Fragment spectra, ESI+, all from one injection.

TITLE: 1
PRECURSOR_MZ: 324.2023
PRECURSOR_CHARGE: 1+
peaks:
55.055 0.11 [C4H7+]
59.050 0.22 [C3H7O+]
60.057 0.09
69.071 0.09 [C5H9+]
71.050 0.18 [C4H7O+]
83.050 0.13 [C5H7O+]
95.086 0.16 [C7H11+]
97.065 1.00 [C6H9O+]
99.045 0.86 [C5H7O2+]
99.081 0.14 [C6H11O+]
101.060 0.61 [C5H9O2+]
111.081 0.21 [C7H11O+]
113.060 0.25 [C6H9O2+]
115.076 0.19 [C6H11O2+]
123.081 0.17 [C8H11O+]
125.060 0.17 [C7H9O2+]
131.071 0.54 [C6H11O3+]
139.076 0.09 [C8H11O2+]
END
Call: C14H30NO7+; most likely C14H26O7 as [M+NH4]+. No structure assigned. RT = 616 s

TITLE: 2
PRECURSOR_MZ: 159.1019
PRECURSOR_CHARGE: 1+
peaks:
55.935 0.16
67.055 0.19 [C5H7+]
71.050 0.11 [C4H7O+]
81.071 0.13 [C6H9+]
89.060 0.13 [C4H9O2+]
95.050 0.30 [C6H7O+]
95.086 0.55 [C7H11+]
99.045 0.16 [C5H7O2+]
99.081 0.28 [C6H11O+]
101.060 0.13 [C5H9O2+]
113.060 1.00 [C6H9O2+]
113.097 0.12 [C7H13O+]
113.964 0.34
123.081 0.18 [C8H11O+]
128.951 0.22
135.946 0.12
141.055 0.25
141.091 0.23 [C8H13O2+]
END
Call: C8H15O3+; most likely C8H14O3 as [M+H]+. No structure assigned. RT = 600 s

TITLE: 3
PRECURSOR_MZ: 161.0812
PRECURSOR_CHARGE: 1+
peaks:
55.055 0.48 [C4H7+]
59.050 0.11 [C3H7O+]
69.071 0.09 [C5H9+]
83.050 0.21 [C5H7O+]
84.960 0.30
87.045 0.18 [C4H7O2+]
97.065 0.59 [C6H9O+]
101.060 0.38 [C5H9O2+]
103.040 0.22 [C4H7O3+]
105.070 0.11
115.076 0.24 [C6H11O2+]
117.070 0.10
117.980 0.07
119.086 0.06
125.060 1.00 [C7H9O2+]
129.055 0.10 [C6H9O3+]
133.065 0.50
143.071 0.08 [C7H11O3+]
END
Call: C7H13O4+; most likely C7H12O4 as [M+H]+. No structure assigned. RT = 477 s

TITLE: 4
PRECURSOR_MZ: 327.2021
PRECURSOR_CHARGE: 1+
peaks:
87.045 0.02
89.060 1.00 [C4H9O2+]
98.985 0.27
133.086 0.41 [C6H13O3+]
174.992 0.03
177.113 0.04 [C8H17O4+]
END
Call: Best structure, with high confidence: heptaethylene glycol, OCCOCCOCCOCCOCCOCCOCCO (C14H30O8, [M+H]+). RT = 571 s.
Structure candidates for C14H30O8 [M+H]+, most likely first: heptaethylene glycol, OCCOCCOCCOCCOCCOCCOCCO: 96% | not listed: 4%

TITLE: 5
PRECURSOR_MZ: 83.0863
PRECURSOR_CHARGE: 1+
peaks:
53.040 0.05 [C4H5+]
55.019 0.04
55.055 1.00 [C4H7+]
71.030 0.03
83.086 0.06 [C6H11+ precursor]
END
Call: The ion is C6H11+. RT = 285 s

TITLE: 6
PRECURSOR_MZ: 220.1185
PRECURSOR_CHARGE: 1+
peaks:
57.071 0.21 [C4H9+]
95.086 0.12 [C7H11+]
97.065 1.00 [C6H9O+]
111.081 0.25 [C7H11O+]
115.076 0.59 [C6H11O2+]
121.065 0.14 [C8H9O+]
125.060 0.17 [C7H9O2+]
127.040 0.19 [C6H7O3+]
137.097 0.14
139.076 0.23 [C8H11O2+]
145.050 0.12 [C6H9O4+]
161.097 0.16
165.091 0.15
167.071 0.28 [C9H11O3+]
175.148 0.11
185.081 0.44 [C9H13O4+]
193.160 0.21
205.159 0.16
END
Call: C9H18NO5+; most likely C9H14O5 as [M+NH4]+. No structure assigned. RT = 521 s

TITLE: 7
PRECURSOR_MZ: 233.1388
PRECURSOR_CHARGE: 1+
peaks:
95.086 0.07 [C7H11+]
97.065 0.45 [C6H9O+]
99.081 0.02
109.065 0.03
115.076 1.00 [C6H11O2+]
116.079 0.04
123.081 0.14 [C8H11O+]
137.097 0.02
139.075 0.03
141.055 0.04
141.091 0.10 [C8H13O2+]
155.071 0.03
155.107 0.08 [C9H15O2+]
157.086 0.03
173.082 0.03
179.107 0.04 [C11H15O2+]
199.097 0.11 [C10H15O4+]
217.108 0.07 [C10H17O5+]
END
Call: C11H21O5+; most likely C11H20O5 as [M+H]+. No structure assigned. RT = 591 s

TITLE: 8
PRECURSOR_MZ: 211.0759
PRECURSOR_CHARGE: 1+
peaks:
81.071 0.03
95.050 0.04 [C6H7O+]
95.086 0.05
105.034 1.00 [C7H5O+]
107.086 0.03
109.102 0.05
119.086 0.02
123.081 0.03
123.117 0.02
133.102 0.02
137.096 0.02
147.081 0.02
151.076 0.05
151.112 0.02
153.054 0.02
165.092 0.06
193.086 0.05
193.122 0.03
END
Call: The ion is C14H11O2+. RT = 555 s.
Structure candidates for C14H10O2 [M+H]+, most likely first: Benzil, O=C(C(=O)c1ccccc1)c1ccccc1: 26% | not listed: 74%

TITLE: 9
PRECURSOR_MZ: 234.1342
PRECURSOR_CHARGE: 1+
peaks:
57.071 0.09 [C4H9+]
93.071 0.09 [C7H9+]
97.065 0.23 [C6H9O+]
109.065 0.12 [C7H9O+]
111.045 0.27 [C6H7O2+]
111.081 0.18 [C7H11O+]
115.076 0.26 [C6H11O2+]
116.079 0.10
139.076 0.20 [C8H11O2+]
141.055 0.14 [C7H9O3+]
153.091 0.20 [C9H13O2+]
155.070 0.25 [C8H11O3+]
159.065 0.14 [C7H11O4+]
171.102 0.15 [C9H15O3+]
173.081 0.58 [C8H13O4+]
181.086 0.23 [C10H13O3+]
199.097 0.34 [C10H15O4+]
217.107 1.00 [C10H17O5+]
END
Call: C10H20NO5+; most likely C10H16O5 as [M+NH4]+. No structure assigned. RT = 550 s

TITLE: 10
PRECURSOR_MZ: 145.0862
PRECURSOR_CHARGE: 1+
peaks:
55.055 0.31 [C4H7+]
57.034 0.33 [C3H5O+]
57.071 0.53 [C4H9+]
67.055 0.18 [C5H7+]
69.071 0.23 [C5H9+]
71.050 0.38 [C4H7O+]
75.045 0.16 [C3H7O2+]
81.071 0.51 [C6H9+]
85.029 0.42 [C4H5O2+]
85.065 0.27 [C5H9O+]
87.045 0.18 [C4H7O2+]
89.060 1.00 [C4H9O2+]
99.045 0.21 [C5H7O2+]
99.081 0.33 [C6H11O+]
103.076 0.42 [C5H11O2+]
109.102 0.31
127.076 0.27 [C7H11O2+]
127.112 0.29
END
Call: C7H13O3+; most likely C7H12O3 as [M+H]+. No structure assigned. RT = 122 s

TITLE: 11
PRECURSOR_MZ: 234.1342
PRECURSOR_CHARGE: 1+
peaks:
93.071 0.20 [C7H9+]
95.086 0.19 [C7H11+]
97.065 0.60 [C6H9O+]
97.102 0.28 [C7H13+]
103.040 0.21 [C4H7O3+]
111.045 0.20 [C6H7O2+]
111.081 0.30 [C7H11O+]
123.081 0.18 [C8H11O+]
125.060 0.24 [C7H9O2+]
139.076 1.00 [C8H11O2+]
141.091 0.18 [C8H13O2+]
153.092 0.48 [C9H13O2+]
155.071 0.26 [C8H11O3+]
157.086 0.96 [C8H13O3+]
173.081 0.59 [C8H13O4+]
181.086 0.22 [C10H13O3+]
199.097 0.48 [C10H15O4+]
217.107 0.89 [C10H17O5+]
END
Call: The ion is C10H20NO5+. RT = 604 s

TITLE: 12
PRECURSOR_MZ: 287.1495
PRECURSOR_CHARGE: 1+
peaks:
69.071 0.50 [C5H9+]
97.065 0.57 [C6H9O+]
101.060 0.65 [C5H9O2+]
103.040 0.54 [C4H7O3+]
109.065 0.79 [C7H9O+]
111.045 0.54 [C6H7O2+]
111.117 0.82 [C8H15+]
113.060 0.35 [C6H9O2+]
115.076 0.50 [C6H11O2+]
121.102 0.47 [C9H13+]
123.081 0.53 [C8H11O+]
125.060 0.38 [C7H9O2+]
127.076 1.00 [C7H11O2+]
139.112 0.53 [C9H15O+]
153.055 0.67 [C8H9O3+]
165.091 0.58 [C10H13O2+]
167.107 0.29 [C10H15O2+]
169.086 0.86 [C9H13O3+]
END
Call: The ion is C14H23O6+. Another ion of the same compound would help confirm this. RT = 628 s

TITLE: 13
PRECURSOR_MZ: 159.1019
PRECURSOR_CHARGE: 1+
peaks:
55.935 0.18
59.050 0.13 [C3H7O+]
67.055 0.09 [C5H7+]
71.050 0.10 [C4H7O+]
81.071 0.14 [C6H9+]
89.060 0.12 [C4H9O2+]
95.050 0.17 [C6H7O+]
95.086 0.60 [C7H11+]
99.045 0.12 [C5H7O2+]
99.081 1.00 [C6H11O+]
101.060 0.77 [C5H9O2+]
113.060 0.40 [C6H9O2+]
113.964 0.35
123.081 0.74 [C8H11O+]
128.951 0.28
135.946 0.14
141.055 0.16
141.091 0.49 [C8H13O2+]
END
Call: C8H15O3+; most likely C8H14O3 as [M+H]+. No structure assigned. RT = 565 s

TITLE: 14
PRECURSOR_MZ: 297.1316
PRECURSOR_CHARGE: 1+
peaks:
57.071 0.03 [C4H9+]
95.086 0.03 [C7H11+]
97.065 0.04 [C6H9O+]
109.065 0.05 [C7H9O+]
111.081 0.02 [C7H11O+]
125.021 0.10 [C4H6NaO3+]
139.076 0.02 [C8H11O2+]
153.054 0.03 [C6H10NaO3+]
195.100 0.06 [C9H16NaO3+]
209.115 0.15 [C10H18NaO3+]
223.094 0.03 [C10H16NaO4+]
235.131 0.05 [C12H20NaO3+]
239.090 0.04 [C10H16NaO5+]
251.126 0.02 [C12H20NaO4+]
279.121 0.08 [C13H20NaO5+]
281.052 0.05
283.032 0.07
297.132 1.00 [C13H22NaO6+ precursor]
END
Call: C13H22NaO6+; most likely C13H22O6 as [M+Na]+. No structure assigned. RT = 590 s

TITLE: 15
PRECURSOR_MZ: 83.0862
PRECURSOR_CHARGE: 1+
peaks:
53.039 0.05 [C4H5+]
55.019 0.03
55.055 1.00 [C4H7+]
71.030 0.12
83.086 0.08 [C6H11+ precursor]
END
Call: The ion is C6H11+. RT = 394 s

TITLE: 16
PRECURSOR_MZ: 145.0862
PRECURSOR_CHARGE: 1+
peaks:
57.034 0.09 [C3H5O+]
57.071 0.35 [C4H9+]
59.050 0.09 [C3H7O+]
67.055 0.06
69.034 0.09
71.050 0.16
79.055 0.08
81.071 1.00 [C6H9+]
85.029 0.16 [C4H5O2+]
85.066 0.13
89.060 0.14
99.045 0.07
99.081 0.84 [C6H11O+]
103.076 0.07
109.065 0.99 [C7H9O+]
109.102 0.11
127.076 0.76 [C7H11O2+]
127.112 0.15
END
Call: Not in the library, but it fragments like adipic acid (O=C(O)CCCCC(=O)O) offset by -1.9793 = +CH2 -O. Formula C7H12O3, [M+H]+. The scaffold is a hypothesis. RT = 597 s

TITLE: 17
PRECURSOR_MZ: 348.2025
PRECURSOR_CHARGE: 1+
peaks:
81.071 0.02
97.066 0.04
101.060 0.14 [C5H9O2+]
109.065 0.30 [C7H9O+]
111.045 0.05 [C6H7O2+]
115.076 0.03
121.102 0.02
123.081 0.08 [C8H11O+]
127.076 0.05 [C7H11O2+]
139.076 0.02
141.091 0.03
147.066 0.03
151.076 0.02
169.086 1.00 [C9H13O3+]
187.061 0.02
187.097 0.03
267.160 0.03
277.144 0.02
END
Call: C16H30NO7+; most likely C16H26O7 as [M+NH4]+. No structure assigned. RT = 629 s

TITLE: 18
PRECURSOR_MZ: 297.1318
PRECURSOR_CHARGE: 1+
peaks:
69.071 0.07 [C5H9+]
97.065 0.08 [C6H9O+]
107.086 0.06 [C8H11+]
109.065 0.06 [C7H9O+]
123.081 0.09 [C8H11O+]
125.022 0.16 [C4H6NaO3+]
137.096 0.06 [C9H13O+]
139.037 0.06 [C5H8NaO3+]
139.076 0.12 [C8H11O2+]
153.055 0.18 [C8H9O3+]
195.100 0.14 [C9H16NaO3+]
223.095 0.09 [C10H16NaO4+]
235.131 0.08 [C12H20NaO3+]
237.111 0.12 [C11H18NaO4+]
279.121 0.08 [C13H20NaO5+]
281.052 0.06
283.032 0.06
297.131 1.00 [C13H22NaO6+ precursor]
END
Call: C13H22NaO6+; most likely C13H22O6 as [M+Na]+. No structure assigned. RT = 612 s

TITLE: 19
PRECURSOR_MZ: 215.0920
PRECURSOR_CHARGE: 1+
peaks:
91.055 0.05 [C7H7+]
93.071 0.05 [C7H9+]
95.086 0.08 [C7H11+]
97.065 0.16 [C6H9O+]
109.065 0.12 [C7H9O+]
109.102 0.08 [C8H13+]
123.081 0.14 [C8H11O+]
127.112 0.04 [C8H15O+]
133.102 0.05
137.060 0.14 [C8H9O2+]
137.096 0.09 [C9H13O+]
139.076 1.00 [C8H11O2+]
141.091 0.05 [C8H13O2+]
155.071 0.05 [C8H11O3+]
155.107 0.06
179.107 0.08
180.069 0.08
197.118 0.05
END
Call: The ion is C10H15O5+. RT = 621 s

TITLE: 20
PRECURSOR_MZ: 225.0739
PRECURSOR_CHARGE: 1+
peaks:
57.071 0.47 [C4H9+]
69.071 0.18 [C5H9+]
71.087 0.18 [C5H11+]
81.071 0.31 [C6H9+]
83.086 0.18 [C6H11+]
93.071 0.18 [C7H9+]
95.086 0.26 [C7H11+]
97.066 0.20 [C6H9O+]
105.034 0.49 [C7H5O+]
105.071 0.21 [C8H9+]
109.066 0.20 [C7H9O+]
109.102 0.25
119.086 0.18
123.081 0.20 [C8H11O+]
155.071 0.21 [C8H11O3+]
165.092 0.17
169.087 0.18
225.074 1.00 [C9H14NaO5+ precursor]
END
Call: C9H14NaO5+; most likely C9H14O5 as [M+Na]+. No structure assigned. RT = 537 s

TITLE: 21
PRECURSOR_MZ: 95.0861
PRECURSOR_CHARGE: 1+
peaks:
51.024 0.02
53.040 0.10 [C4H5+]
55.055 0.16 [C4H7+]
62.991 0.40
65.040 0.11 [C5H5+]
67.055 0.97 [C5H7+]
68.050 0.09
76.929 0.04
77.006 0.02
77.024 0.05
77.039 0.15
78.998 0.02
79.994 0.05
93.071 0.14
95.086 1.00 [C7H11+ precursor]
END
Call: The ion is C7H11+. Another ion of the same compound would help confirm this. RT = 300 s

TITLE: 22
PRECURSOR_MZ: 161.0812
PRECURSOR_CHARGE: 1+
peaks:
55.055 0.61 [C4H7+]
59.050 0.11 [C3H7O+]
69.071 0.10 [C5H9+]
83.050 0.26 [C5H7O+]
84.960 0.44
85.029 0.09 [C4H5O2+]
87.045 0.24 [C4H7O2+]
97.065 0.77 [C6H9O+]
101.060 0.50 [C5H9O2+]
103.040 0.21 [C4H7O3+]
105.070 0.18
115.076 0.34 [C6H11O2+]
117.070 0.13
117.980 0.14
125.060 1.00 [C7H9O2+]
129.055 0.17 [C6H9O3+]
133.065 0.75
143.086 0.11
END
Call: C7H13O4+; most likely C7H12O4 as [M+H]+. No structure assigned. RT = 445 s

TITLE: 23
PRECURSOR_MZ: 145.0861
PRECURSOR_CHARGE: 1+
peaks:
55.055 0.29 [C4H7+]
57.034 0.29 [C3H5O+]
57.071 0.48 [C4H9+]
67.055 0.22 [C5H7+]
69.071 0.24 [C5H9+]
71.050 0.36 [C4H7O+]
81.071 0.55 [C6H9+]
85.029 0.42 [C4H5O2+]
85.065 0.23 [C5H9O+]
87.045 0.17 [C4H7O2+]
89.060 1.00 [C4H9O2+]
99.045 0.20 [C5H7O2+]
99.081 0.34 [C6H11O+]
103.076 0.42 [C5H11O2+]
109.102 0.30
126.972 0.18
127.076 0.28 [C7H11O2+]
127.112 0.28
END
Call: C7H13O3+; most likely C7H12O3 as [M+H]+. No structure assigned. RT = 101 s

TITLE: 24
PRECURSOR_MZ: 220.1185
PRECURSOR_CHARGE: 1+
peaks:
97.065 0.68 [C6H9O+]
99.045 0.17 [C5H7O2+]
99.081 0.20 [C6H11O+]
101.060 0.47 [C5H9O2+]
109.065 0.19 [C7H9O+]
111.081 0.15 [C7H11O+]
115.076 1.00 [C6H11O2+]
121.102 0.15
125.060 0.29 [C7H9O2+]
127.076 0.55 [C7H11O2+]
139.076 0.16 [C8H11O2+]
139.112 0.19
143.071 0.50 [C7H11O3+]
145.086 0.21 [C7H13O3+]
167.107 0.42
185.082 0.40 [C9H13O4+]
185.118 0.37
203.092 0.17 [C9H15O5+]
END
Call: The ion is C9H18NO5+. RT = 604 s

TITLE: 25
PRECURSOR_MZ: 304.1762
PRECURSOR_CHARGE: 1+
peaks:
101.060 0.51 [C5H9O2+]
103.040 0.51 [C4H7O3+]
109.065 0.25 [C7H9O+]
111.045 0.33 [C6H7O2+]
121.102 0.25 [C9H13+]
123.081 0.23 [C8H11O+]
125.060 0.20 [C7H9O2+]
127.076 1.00 [C7H11O2+]
139.112 0.53 [C9H15O+]
153.055 0.17 [C8H9O3+]
157.123 0.17 [C9H17O2+]
165.091 0.45 [C10H13O2+]
167.107 0.38 [C10H15O2+]
169.086 0.60 [C9H13O3+]
185.118 0.36 [C10H17O3+]
193.087 0.19 [C11H13O3+]
251.128 0.33 [C14H19O4+]
269.139 0.18 [C14H21O5+]
END
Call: C14H26NO6+; most likely C14H22O6 as [M+NH4]+. No structure assigned. RT = 612 s

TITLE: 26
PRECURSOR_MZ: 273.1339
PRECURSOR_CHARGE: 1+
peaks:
81.071 0.06 [C6H9+]
97.065 0.08 [C6H9O+]
101.060 0.38 [C5H9O2+]
109.065 0.42 [C7H9O+]
111.045 0.29 [C6H7O2+]
121.102 0.22 [C9H13+]
123.081 0.24 [C8H11O+]
123.117 0.10 [C9H15+]
127.076 0.38 [C7H11O2+]
139.075 0.06 [C8H11O2+]
139.112 0.32 [C9H15O+]
149.096 0.08 [C10H13O+]
157.123 0.10 [C9H17O2+]
167.107 0.17 [C10H15O2+]
169.086 1.00 [C9H13O3+]
191.107 0.07 [C12H15O2+]
195.102 0.10 [C11H15O3+]
227.128 0.07 [C12H19O4+]
END
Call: C13H21O6+; most likely C13H20O6 as [M+H]+. No structure assigned. RT = 621 s

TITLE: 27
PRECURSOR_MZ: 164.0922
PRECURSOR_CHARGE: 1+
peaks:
55.055 0.11 [C4H7+]
55.935 0.08
57.071 0.19 [C4H9+]
59.050 0.07 [C3H7O+]
69.034 0.08 [C4H5O+]
89.060 0.27 [C4H9O2+]
90.064 0.08
90.948 0.08
101.060 1.00 [C5H9O2+]
101.097 0.06
105.935 0.06
107.071 0.08 [C4H11O3+]
111.045 0.07 [C6H7O2+]
119.086 0.13
119.976 0.07
129.055 0.09 [C6H9O3+]
147.047 0.07
147.065 0.10 [C6H11O4+]
END
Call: The ion is C6H14NO4+. RT = 454 s

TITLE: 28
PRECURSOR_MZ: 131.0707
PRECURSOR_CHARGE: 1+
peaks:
57.034 0.09 [C3H5O+]
57.071 0.06 [C4H9+]
59.050 0.08 [C3H7O+]
67.055 0.20 [C5H7+]
69.071 0.06 [C5H9+]
71.050 0.55 [C4H7O+]
72.938 0.10
85.029 0.09 [C4H5O2+]
85.066 0.41 [C5H9O+]
88.005 0.12
89.060 0.12 [C4H9O2+]
89.941 0.07
95.050 0.12 [C6H7O+]
95.086 0.07
113.024 0.12
113.060 1.00 [C6H9O2+]
113.096 0.06
113.964 0.07
END
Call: Ion formula probably C6H11O3+. RT = 575 s

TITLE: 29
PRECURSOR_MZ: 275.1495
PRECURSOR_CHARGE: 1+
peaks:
75.045 0.18 [C3H7O2+]
95.086 1.00 [C7H11+]
97.065 0.61 [C6H9O+]
99.045 0.25 [C5H7O2+]
103.040 0.43 [C4H7O3+]
109.065 0.16 [C7H9O+]
113.060 0.16 [C6H9O2+]
115.076 0.17 [C6H11O2+]
117.055 0.98 [C5H9O3+]
119.086 0.14 [C9H11+]
123.081 0.34 [C8H11O+]
133.102 0.19 [C10H13+]
137.096 0.28 [C9H13O+]
139.076 0.15 [C8H11O2+]
141.091 0.15 [C8H13O2+]
161.096 0.22 [C11H13O+]
179.107 0.20 [C11H15O2+]
181.087 0.16 [C10H13O3+]
END
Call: C13H23O6+; most likely C13H22O6 as [M+H]+. No structure assigned. RT = 591 s

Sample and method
Source given for the study: C57BL/6
Acquired on: Q-Exactive
Study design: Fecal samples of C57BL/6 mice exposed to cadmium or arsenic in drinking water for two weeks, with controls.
Method: nanoLC Q-Exactive positive DDA
Study: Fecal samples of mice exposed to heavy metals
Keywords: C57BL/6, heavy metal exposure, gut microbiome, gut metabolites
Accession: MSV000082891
